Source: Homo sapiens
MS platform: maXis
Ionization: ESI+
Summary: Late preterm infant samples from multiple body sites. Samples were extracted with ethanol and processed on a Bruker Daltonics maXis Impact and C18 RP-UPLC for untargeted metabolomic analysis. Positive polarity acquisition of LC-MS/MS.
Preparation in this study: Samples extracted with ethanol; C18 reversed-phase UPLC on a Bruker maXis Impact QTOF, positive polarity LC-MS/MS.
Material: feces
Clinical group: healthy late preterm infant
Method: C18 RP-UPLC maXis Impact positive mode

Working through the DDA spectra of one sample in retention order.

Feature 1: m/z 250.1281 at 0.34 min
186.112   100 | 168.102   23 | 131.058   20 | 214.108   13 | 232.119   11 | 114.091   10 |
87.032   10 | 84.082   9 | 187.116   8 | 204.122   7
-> Likely formula C10H19NO6 ([M+H]+, ion C10H20NO6+). (p = 0.98).
Fragment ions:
- 84.082 = C5H10N+
- 114.091 = C6H12NO+
- 168.102 = C9H14NO2+
- 186.112 = C9H16NO3+
- 204.122 = C9H18NO4+
- 214.108 = C10H16NO4+
- 232.119 = C10H18NO5+
Candidates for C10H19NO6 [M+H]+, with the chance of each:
- CC(C)C(NCC(=O)C(O)C(O)CO)C(=O)O, p=30%
- O=C(O)CCCCNCC1(O)OCC(O)C1O, p=8%
- other, p=62%

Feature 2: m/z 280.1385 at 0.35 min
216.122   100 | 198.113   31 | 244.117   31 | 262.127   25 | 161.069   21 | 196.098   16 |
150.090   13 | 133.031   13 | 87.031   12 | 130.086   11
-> Likely formula C11H21NO7 ([M+H]+, ion C11H22NO7+). (p = 0.96).
Fragment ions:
- 130.086 = C6H12NO2+
- 150.090 = C9H12NO+
- 196.098 = C10H14NO3+
- 198.113 = C10H16NO3+
- 216.122 = C10H18NO4+
- 244.117 = C11H18NO5+
- 262.127 = C11H20NO6+
Candidates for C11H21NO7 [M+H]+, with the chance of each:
- CC(C)C(NCC(=O)C(O)C(O)C(O)CO)C(=O)O, p=22%
- N-(1-Deoxy-1-fructosyl)valine, CC(C)C(NCC1(O)OC(CO)C(O)C1O)C(=O)O, p=20%
- N-(1-deoxy-fructopyranos-1-yl)-valine betaine, CC(C)C(NCC1(O)OCC(O)C(O)C1O)C(=O)O, p=19%
- CC(C)C(NC(C=O)C(O)C(O)C(O)CO)C(=O)O, p=8%
- other, p=31%

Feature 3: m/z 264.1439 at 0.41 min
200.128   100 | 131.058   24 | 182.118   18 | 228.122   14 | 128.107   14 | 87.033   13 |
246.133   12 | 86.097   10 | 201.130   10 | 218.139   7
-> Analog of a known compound (CC(C)(C)C(N)C(=O)OCC(=O)C(O)C(O)C(O)CO); mass difference -30.0106, -CH2O. So [M+H]+ of C11H21NO6. The formula is firmer than the structure.
Fragment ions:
- 86.097 = C5H12N+
- 128.107 = C7H14NO+
- 182.118 = C10H16NO2+
- 200.128 = C10H18NO3+
- 218.139 = C10H20NO4+
- 228.122 = C11H18NO4+
- 246.133 = C11H20NO5+

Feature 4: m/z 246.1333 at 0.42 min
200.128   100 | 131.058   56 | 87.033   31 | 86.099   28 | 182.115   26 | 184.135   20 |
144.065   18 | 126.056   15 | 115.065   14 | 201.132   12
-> Likely formula C11H19NO5 ([M+H]+, ion C11H20NO5+). (p = 0.95).
Fragment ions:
- 126.056 = C6H8NO2+
- 144.065 = C6H10NO3+
- 184.135 = C10H18NO2+
- 200.128 = C10H18NO3+
Candidates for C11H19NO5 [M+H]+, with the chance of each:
- CC(=O)CC(NC(CC(C)C)C(=O)O)C(=O)O (in silico), p=14%
- other, p=86%

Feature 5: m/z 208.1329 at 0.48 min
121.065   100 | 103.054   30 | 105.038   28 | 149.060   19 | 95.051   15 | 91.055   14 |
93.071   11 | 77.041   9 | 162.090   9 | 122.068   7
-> Ion formula C12H18NO2+; adduct and structure open. (p = 1.00).
Fragment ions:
- 91.055 = C7H7+
- 93.071 = C7H9+
- 95.051 = C6H7O+
- 103.054 = C8H7+
- 121.065 = C8H9O+
- 149.060 = C9H9O2+
- 162.090 = C10H12NO+

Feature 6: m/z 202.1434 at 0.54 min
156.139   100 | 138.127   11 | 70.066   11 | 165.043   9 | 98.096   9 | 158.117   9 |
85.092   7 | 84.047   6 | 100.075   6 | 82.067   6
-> Likely formula C10H19NO3 ([M+H]+, ion C10H20NO3+). (p = 0.96).
Fragment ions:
- 70.066 = C4H8N+
- 98.096 = C6H12N+
- 100.075 = C5H10NO+
- 138.127 = C9H16N+
- 156.139 = C9H18NO+
- 158.117 = C8H16NO2+
Candidates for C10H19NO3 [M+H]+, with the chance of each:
- CC(=O)C(C)NC(CC(C)C)C(=O)O (in silico), p=8%
- CCC(C)C(NC(C)C(C)=O)C(=O)O (in silico), p=7%
- other, p=85%

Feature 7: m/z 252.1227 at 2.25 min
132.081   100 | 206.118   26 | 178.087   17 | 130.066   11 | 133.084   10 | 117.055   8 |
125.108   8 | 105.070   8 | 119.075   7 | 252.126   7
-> Likely formula C13H17NO4 ([M+H]+, ion C13H18NO4+). Likely class: Carboxylic acids and derivatives. (p = 0.98).
Fragment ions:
- 105.070 = C8H9+
- 117.055 = C5H9O3+
- 130.066 = C9H8N+
- 132.081 = C9H10N+
- 178.087 = C10H12NO2+
- 206.118 = C12H16NO2+
- 252.126 = C13H18NO4+ (precursor)
Candidates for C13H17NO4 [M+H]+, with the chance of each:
- 2-[(2-ethoxy-2-oxoethyl)amino]-3-phenylpropanoic acid, CCOC(=O)CNC(Cc1ccccc1)C(=O)O, p=21%
- other, p=79%

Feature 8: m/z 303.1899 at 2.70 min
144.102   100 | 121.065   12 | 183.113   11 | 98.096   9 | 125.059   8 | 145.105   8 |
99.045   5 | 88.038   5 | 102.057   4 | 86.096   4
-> Likely formula C14H26N2O5 ([M+H]+, ion C14H27N2O5+). Likely class: Carboxylic acids and derivatives. (p = 0.93).
Fragment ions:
- 88.038 = C3H6NO2+
- 98.096 = C6H12N+
- 99.045 = C5H7O2+
- 121.065 = C8H9O+
- 125.059 = C7H9O2+
- 144.102 = C7H14NO2+
- 183.113 = C9H15N2O2+

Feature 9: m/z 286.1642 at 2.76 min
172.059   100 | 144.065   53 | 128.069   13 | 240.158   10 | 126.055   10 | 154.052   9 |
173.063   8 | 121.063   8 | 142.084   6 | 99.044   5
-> Likely formula C14H23NO5 ([M+H]+, ion C14H24NO5+). Likely class: Carboxylic acids and derivatives. (p = 0.93).
Fragment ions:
- 99.044 = C5H7O2+
- 121.063 = C8H9O+
- 126.055 = C6H8NO2+
- 144.065 = C6H10NO3+
- 172.059 = C7H10NO4+
- 240.158 = C13H22NO3+

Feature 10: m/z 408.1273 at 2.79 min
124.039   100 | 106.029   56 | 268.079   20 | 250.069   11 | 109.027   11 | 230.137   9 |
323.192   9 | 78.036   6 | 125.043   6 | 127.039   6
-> Likely formula C19H21NO9 ([M+H]+, ion C19H22NO9+). (p = 0.95).
Fragment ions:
- 106.029 = C6H4NO+
- 109.027 = C6H5O2+
- 124.039 = C6H6NO2+
- 127.039 = C6H7O3+

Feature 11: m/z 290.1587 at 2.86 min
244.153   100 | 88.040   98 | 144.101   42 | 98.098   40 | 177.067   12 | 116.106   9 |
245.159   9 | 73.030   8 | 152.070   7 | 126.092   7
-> Likely formula C13H23NO6 ([M+H]+, ion C13H24NO6+). (p = 0.91).
Fragment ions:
- 88.040 = C3H6NO2+
- 98.098 = C6H12N+
- 116.106 = C6H14NO+
- 126.092 = C7H12NO+
- 144.101 = C7H14NO2+
- 152.070 = C8H10NO2+
- 244.153 = C12H22NO4+

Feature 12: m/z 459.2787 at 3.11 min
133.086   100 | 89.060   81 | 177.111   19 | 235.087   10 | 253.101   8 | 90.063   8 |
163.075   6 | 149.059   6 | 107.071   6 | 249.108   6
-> Ion formula C20H43O11+; adduct and structure open. (p = 0.99).
Fragment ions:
- 89.060 = C4H9O2+
- 107.071 = C4H11O3+
- 133.086 = C6H13O3+
- 149.059 = C9H9O2+
- 163.075 = C10H11O2+
- 177.111 = C8H17O4+

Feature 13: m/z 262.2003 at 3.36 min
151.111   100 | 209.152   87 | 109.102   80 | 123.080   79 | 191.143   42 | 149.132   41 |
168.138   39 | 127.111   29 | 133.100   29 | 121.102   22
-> Ion formula C13H28NO4+; adduct and structure open. (p = 0.92).
Fragment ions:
- 109.102 = C8H13+
- 121.102 = C9H13+
- 123.080 = C8H11O+
- 127.111 = C8H15O+
- 149.132 = C11H17+
- 151.111 = C10H15O+
- 168.138 = C10H18NO+
- 191.143 = C13H19O+
- 209.152 = C13H21O2+

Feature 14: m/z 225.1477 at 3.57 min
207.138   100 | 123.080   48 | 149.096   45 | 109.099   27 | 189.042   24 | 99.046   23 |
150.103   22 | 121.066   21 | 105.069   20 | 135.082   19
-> Ion formula C13H21O3+; adduct and structure open. (p = 1.00).
Fragment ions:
- 99.046 = C5H7O2+
- 105.069 = C8H9+
- 121.066 = C8H9O+
- 123.080 = C8H11O+
- 135.082 = C9H11O+
- 149.096 = C10H13O+
- 207.138 = C13H19O2+

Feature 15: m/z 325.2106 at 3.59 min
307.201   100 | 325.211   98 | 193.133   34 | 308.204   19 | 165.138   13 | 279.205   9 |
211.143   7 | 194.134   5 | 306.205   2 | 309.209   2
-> Likely formula C17H28N2O4 ([M+H]+, ion C17H29N2O4+). (p = 0.72).
Fragment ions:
- 165.138 = C10H17N2+
- 193.133 = C11H17N2O+
- 211.143 = C11H19N2O2+
- 279.205 = C16H27N2O2+
- 307.201 = C17H27N2O3+
- 325.211 = C17H29N2O4+ (precursor)

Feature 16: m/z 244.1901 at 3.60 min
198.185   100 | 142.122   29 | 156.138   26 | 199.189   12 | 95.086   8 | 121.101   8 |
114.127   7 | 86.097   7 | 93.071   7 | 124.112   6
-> Likely formula C13H25NO3 ([M+H]+, ion C13H26NO3+). (p = 0.98).
Fragment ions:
- 86.097 = C5H12N+
- 93.071 = C7H9+
- 95.086 = C7H11+
- 114.127 = C7H16N+
- 121.101 = C9H13+
- 124.112 = C8H14N+
- 142.122 = C8H16NO+
- 156.138 = C9H18NO+
- 198.185 = C12H24NO+

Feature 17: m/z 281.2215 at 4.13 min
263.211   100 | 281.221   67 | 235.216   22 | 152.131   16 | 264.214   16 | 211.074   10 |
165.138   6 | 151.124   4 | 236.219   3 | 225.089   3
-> Likely formula C16H28N2O2 ([M+H]+, ion C16H29N2O2+). (p = 0.98).
Fragment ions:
- 165.138 = C10H17N2+
- 235.216 = C15H27N2+
- 263.211 = C16H27N2O+
- 281.221 = C16H29N2O2+ (precursor)

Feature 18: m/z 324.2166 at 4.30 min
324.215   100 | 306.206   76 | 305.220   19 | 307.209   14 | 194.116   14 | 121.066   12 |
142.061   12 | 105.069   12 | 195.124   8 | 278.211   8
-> Likely formula C18H29NO4 ([M+H]+, ion C18H30NO4+). (p = 0.94).
Fragment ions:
- 105.069 = C8H9+
- 121.066 = C8H9O+
- 278.211 = C17H28NO2+
- 306.206 = C18H28NO3+
- 324.215 = C18H30NO4+ (precursor)

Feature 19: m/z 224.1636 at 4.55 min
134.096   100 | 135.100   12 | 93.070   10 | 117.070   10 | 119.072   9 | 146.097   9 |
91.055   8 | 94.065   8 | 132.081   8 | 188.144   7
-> Ion formula C13H22NO2+; adduct and structure open. (p = 0.99).
Fragment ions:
- 91.055 = C7H7+
- 93.070 = C7H9+
- 94.065 = C6H8N+
- 117.070 = C9H9+
- 134.096 = C9H12N+
- 146.097 = C10H12N+
- 188.144 = C13H18N+

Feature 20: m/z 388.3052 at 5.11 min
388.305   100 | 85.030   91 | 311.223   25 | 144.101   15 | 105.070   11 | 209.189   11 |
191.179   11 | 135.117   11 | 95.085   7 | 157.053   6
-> Level 3: CAR 14:0;O | C21H41NO5 | [M+H]+.
Fragment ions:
- 85.030 = C4H5O2+
- 95.085 = C7H11+
- 105.070 = C8H9+
- 135.117 = C10H15+
- 144.101 = C7H14NO2+
- 191.179 = C14H23+
- 209.189 = C14H25O+
- 311.223 = C18H31O4+
- 388.305 = C21H42NO5+ (precursor)

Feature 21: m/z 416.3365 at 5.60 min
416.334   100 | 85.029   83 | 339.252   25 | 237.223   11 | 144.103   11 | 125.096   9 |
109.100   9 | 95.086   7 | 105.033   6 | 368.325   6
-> Level 3: CAR 16:0;O | C23H45NO5 | [M+H]+.
Fragment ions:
- 85.029 = C4H5O2+
- 95.086 = C7H11+
- 105.033 = C7H5O+
- 109.100 = C8H13+
- 125.096 = C8H13O+
- 144.103 = C7H14NO2+
- 237.223 = C16H29O+
- 339.252 = C20H35O4+
- 416.334 = C23H46NO5+ (precursor)

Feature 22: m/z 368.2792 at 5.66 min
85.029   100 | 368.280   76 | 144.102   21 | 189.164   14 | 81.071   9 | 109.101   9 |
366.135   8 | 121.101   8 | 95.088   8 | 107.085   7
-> Ion formula C21H38NO4+; adduct and structure open. Likely class: Fatty Acyls. (p = 1.00).
Fragment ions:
- 81.071 = C6H9+
- 85.029 = C4H5O2+
- 107.085 = C8H11+
- 109.101 = C8H13+
- 121.101 = C9H13+
- 144.102 = C7H14NO2+
- 189.164 = C14H21+
- 368.280 = C21H38NO4+ (precursor)

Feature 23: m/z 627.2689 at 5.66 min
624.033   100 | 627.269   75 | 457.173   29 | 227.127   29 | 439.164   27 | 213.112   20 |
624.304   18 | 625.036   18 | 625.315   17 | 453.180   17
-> Unassigned.

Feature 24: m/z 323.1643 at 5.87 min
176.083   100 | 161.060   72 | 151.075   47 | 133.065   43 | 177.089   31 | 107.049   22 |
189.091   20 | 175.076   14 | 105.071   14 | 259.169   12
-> Ion formula C21H23O3+; adduct and structure open. (p = 0.94).
Fragment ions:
- 105.071 = C8H9+
- 107.049 = C7H7O+
- 133.065 = C9H9O+
- 151.075 = C9H11O2+
- 161.060 = C10H9O2+
- 175.076 = C11H11O2+
- 189.091 = C12H13O2+

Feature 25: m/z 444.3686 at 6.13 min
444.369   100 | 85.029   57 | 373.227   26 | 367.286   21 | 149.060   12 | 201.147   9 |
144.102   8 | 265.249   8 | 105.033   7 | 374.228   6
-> CAR 18:0;O, C25H49NO5, [M+H]+; acylcarnitine by its class-specific fragments.
Fragment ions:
- 85.029 = C4H5O2+
- 105.033 = C7H5O+
- 144.102 = C7H14NO2+
- 149.060 = C9H9O2+
- 201.147 = C11H21O3+
- 367.286 = C22H39O4+
- 444.369 = C25H50NO5+ (precursor)

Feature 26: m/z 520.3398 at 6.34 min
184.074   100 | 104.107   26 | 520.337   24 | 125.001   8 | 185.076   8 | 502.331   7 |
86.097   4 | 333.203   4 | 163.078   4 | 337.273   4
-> Level 3: LPC 18:2 | C26H50NO7P | [M+H]+.
Fragment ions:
- 86.097 = C5H12N+
- 104.107 = C5H14NO+
- 125.001 = C2H6O4P+
- 184.074 = C5H15NO4P+
- 502.331 = C26H49NO6P+
- 520.337 = C26H51NO7P+ (precursor)

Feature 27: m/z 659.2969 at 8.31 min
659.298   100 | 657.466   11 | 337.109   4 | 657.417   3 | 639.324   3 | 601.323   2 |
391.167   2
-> No confident match or formula.

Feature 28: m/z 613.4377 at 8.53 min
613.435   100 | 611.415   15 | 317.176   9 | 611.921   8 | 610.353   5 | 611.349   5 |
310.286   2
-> Unassigned.

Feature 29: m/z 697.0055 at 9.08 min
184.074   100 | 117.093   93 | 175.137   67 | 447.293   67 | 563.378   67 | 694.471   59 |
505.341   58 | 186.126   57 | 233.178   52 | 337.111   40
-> Unknown.

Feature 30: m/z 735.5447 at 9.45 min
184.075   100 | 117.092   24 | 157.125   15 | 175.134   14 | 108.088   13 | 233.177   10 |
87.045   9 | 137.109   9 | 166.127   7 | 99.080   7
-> Ion formula C42H76N2O6P+; adduct and structure open. (p = 0.90).
Fragment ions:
- 87.045 = C4H7O2+
- 99.080 = C6H11O+
- 117.092 = C6H13O2+

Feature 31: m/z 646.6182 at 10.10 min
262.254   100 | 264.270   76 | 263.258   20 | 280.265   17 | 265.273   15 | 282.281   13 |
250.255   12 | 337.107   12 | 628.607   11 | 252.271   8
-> Likely formula C42H79NO3 ([M+H]+, ion C42H80NO3+). (p = 0.98).
Fragment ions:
- 250.255 = C17H32N+
- 252.271 = C17H34N+
- 262.254 = C18H32N+
- 264.270 = C18H34N+
- 280.265 = C18H34NO+
- 282.281 = C18H36NO+
- 628.607 = C42H78NO2+
